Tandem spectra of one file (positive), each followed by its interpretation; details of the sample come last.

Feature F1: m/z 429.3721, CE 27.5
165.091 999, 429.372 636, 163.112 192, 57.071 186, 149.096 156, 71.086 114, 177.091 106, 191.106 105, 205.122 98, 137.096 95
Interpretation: The ion is C29H49O2+. Likely class: Prenol lipids.
Peak assignments: 57.071: C4H9+; 71.086: C5H11+; 137.096: C9H13O+; 149.096: C10H13O+; 163.112: C11H15O+; 165.091: C10H13O2+; 177.091: C11H13O2+; 191.106: C12H15O2+; 205.122: C13H17O2+; 429.372: precursor

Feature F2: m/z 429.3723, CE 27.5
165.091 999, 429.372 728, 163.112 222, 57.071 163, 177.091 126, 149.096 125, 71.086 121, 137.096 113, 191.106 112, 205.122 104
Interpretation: The ion is C29H49O2+. Likely class: Prenol lipids.
Peak assignments: 57.071: C4H9+; 71.086: C5H11+; 137.096: C9H13O+; 149.096: C10H13O+; 163.112: C11H15O+; 165.091: C10H13O2+; 177.091: C11H13O2+; 191.106: C12H15O2+; 205.122: C13H17O2+; 429.372: precursor
Chance of each structure: Cc1c(C)c2c(c(C)c1O)C=CC(C)(CCCC(C)CCCC(C)CCCC(C)C)O2 as [M+H]+ 0.12; Tocopherylquinone, CC1=C(C)C(=O)C(CCC(C)(O)CCCC(C)CCCC(C)CCCC(C)C)=C(C)C1=O as [M+H-H2O]+ 0.09; Cc1c(C)c2c(c(C)c1O)CCC(C)(CCCC(C)CCCC(C)CCCC(C)(C)O)O2 as [M+H-H2O]+ 0.04; 13-hydroxy-alpha-tocopherol, Cc1c(C)c2c(c(C)c1O)CCC(C)(CCCC(C)CCCC(C)CCCC(C)CO)O2 as [M+H-H2O]+ 0.03; none of these 0.72

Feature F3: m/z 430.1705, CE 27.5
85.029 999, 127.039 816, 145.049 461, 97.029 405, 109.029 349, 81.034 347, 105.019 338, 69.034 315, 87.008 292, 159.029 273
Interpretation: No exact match. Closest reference: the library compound, Cc1cc(OC2OC(COC(=O)CC(=O)O)C(O)C(O)C2O)c(C(C)C)cc1O ([M+NH4]+ 432.1864), shifted by -2.0157 (-H2). That gives C19H24O10 ([M+NH4]+). The scaffold is a hypothesis.
Peak assignments: 69.034: C4H5O+; 81.034: C5H5O+; 85.029: C4H5O2+; 87.008: C3H3O3+; 97.029: C5H5O2+; 105.019: C3H5O4+; 109.029: C6H5O2+; 127.039: C6H7O3+; 145.049: C6H9O4+; 159.029: C6H7O5+

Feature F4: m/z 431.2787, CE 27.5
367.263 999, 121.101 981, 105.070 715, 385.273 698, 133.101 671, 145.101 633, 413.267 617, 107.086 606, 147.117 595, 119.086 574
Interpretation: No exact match. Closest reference: Gitoxigenin, CC12CCC(O)CC1CCC1C2CCC2(C)C(C3=CC(=O)OC3)C(O)CC12O ([M+H-H2O]+ 373.2373), shifted by +58.0419 (+C3H6O). Ion formula C26H39O5+. The scaffold is a hypothesis.
Peak assignments: 105.070: C8H9+; 107.086: C8H11+; 119.086: C9H11+; 121.101: C9H13+; 133.101: C10H13+; 145.101: C11H13+; 147.117: C11H15+; 367.263: C25H35O2+; 413.267: C26H37O4+

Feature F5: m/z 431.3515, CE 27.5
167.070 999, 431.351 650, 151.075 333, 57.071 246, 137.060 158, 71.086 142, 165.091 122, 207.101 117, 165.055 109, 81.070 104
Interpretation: The ion is C28H47O3+. Likely class: Prenol lipids.
Peak assignments: 57.071: C4H9+; 71.086: C5H11+; 81.070: C6H9+; 137.060: C8H9O2+; 151.075: C9H11O2+; 165.055: C9H9O3+; 165.091: C10H13O2+; 167.070: C9H11O3+; 207.101: C12H15O3+; 431.351: precursor
